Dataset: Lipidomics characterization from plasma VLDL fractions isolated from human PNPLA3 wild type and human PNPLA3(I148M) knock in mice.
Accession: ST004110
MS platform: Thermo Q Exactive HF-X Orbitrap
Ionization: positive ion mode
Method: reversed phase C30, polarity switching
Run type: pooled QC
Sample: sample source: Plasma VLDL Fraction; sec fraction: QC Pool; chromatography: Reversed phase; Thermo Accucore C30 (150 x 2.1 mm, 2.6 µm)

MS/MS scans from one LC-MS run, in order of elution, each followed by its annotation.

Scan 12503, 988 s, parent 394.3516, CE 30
71.0860 / 10 <C5H11+>
89.0600 / 100
107.0705 / 13 <C4H11O3+>
133.0856 / 68
148.0585 / 10
150.0044 / 10
161.9007 / 10
195.1225 / 67 <C8H19O5+>
212.7541 / 17
212.7671 / 72
-> Likely formula C21H44O5 ([M+NH4]+, ion C21H48NO5+). Likely class: Organooxygen compounds. Confidence 0.91.
Chance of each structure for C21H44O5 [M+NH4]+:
  2-[2-[2-(2-tridecoxyethoxy)ethoxy]ethoxy]ethanol, CCCCCCCCCCCCCOCCOCCOCCOCCO, p=16%
  CCCCCCCCCCCC(C)OCCOCCOCCOCCO (in silico), p=3%
  not listed, p=81%

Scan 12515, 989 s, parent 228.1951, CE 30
81.0703 / 33 <C6H9+>
83.0859 / 40 <C6H11+>
84.9601 / 28
95.0858 / 100 <C7H11+>
97.1015 / 43 <C7H13+>
109.1013 / 58 <C8H13+>
133.1012 / 24 <C10H13+ (loss of C3H13NO2)>
146.0382 / 33
175.1477 / 58 <C13H19+ (loss of 2 H2O + NH3)>
193.1585 / 30 <C13H21O+ (loss of H2O + NH3)>
-> The ion is C13H26NO2+. Confidence 1.00.

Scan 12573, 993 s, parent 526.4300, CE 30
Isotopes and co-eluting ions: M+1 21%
87.0443 / 5 <C4H7O2+>
89.0601 / 100
133.0858 / 73
159.9640 / 5
177.1116 / 15
211.1493 / 6 <C16H19+>
211.1608 / 49
327.2007 / 6 <C14H31O8+>
352.1523 / 6
477.3340 / 6
-> Likely formula C27H56O8 ([M+NH4]+, ion C27H60NO8+). Likely class: Organooxygen compounds. Confidence 0.94.
Chance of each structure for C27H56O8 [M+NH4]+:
  CCCCCCCCCCCCCOCCOCCOCCOCCOCCOCCOCCO, p=19%
  CCCCCCCCCCCC(C)OCCOCCOCCOCCOCCOCCOCCO (in silico), p=10%
  not listed, p=71%

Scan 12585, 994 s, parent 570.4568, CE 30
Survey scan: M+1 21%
87.0445 / 7 <C4H7O2+>
89.0601 / 100 <C4H9O2+>
133.0858 / 66 <C6H13O3+>
177.1122 / 14 <C8H17O4+>
244.3019 / 5
384.7840 / 6
384.8111 / 5
444.8057 / 5
469.2867 / 5
562.6834 / 4
-> Likely formula C29H60O9 ([M+NH4]+, ion C29H64NO9+). Likely class: Organooxygen compounds. Confidence 0.93.
Chance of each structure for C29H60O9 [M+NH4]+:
  CCCCCCCCCCCC(C)OCCOCCOCCOCCOCCOCCOCCOCCO, p=26%
  CCCCCCCCCCCCCOCCOCCOCCOCCOCCOCCOCCOCCO, p=14%
  CCCCCCCCCCC(CC)OCCOCCOCCOCCOCCOCCOCCOCCO (in silico), p=4%
  CCCCCCC(CCCCCC)OCCOCCOCCOCCOCCOCCOCCOCCO (in silico), p=3%
  not listed, p=53%

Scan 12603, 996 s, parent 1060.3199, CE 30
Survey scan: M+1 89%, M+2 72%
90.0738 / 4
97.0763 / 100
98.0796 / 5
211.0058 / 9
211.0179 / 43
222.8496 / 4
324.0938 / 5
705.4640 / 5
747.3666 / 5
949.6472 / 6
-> No annotation.
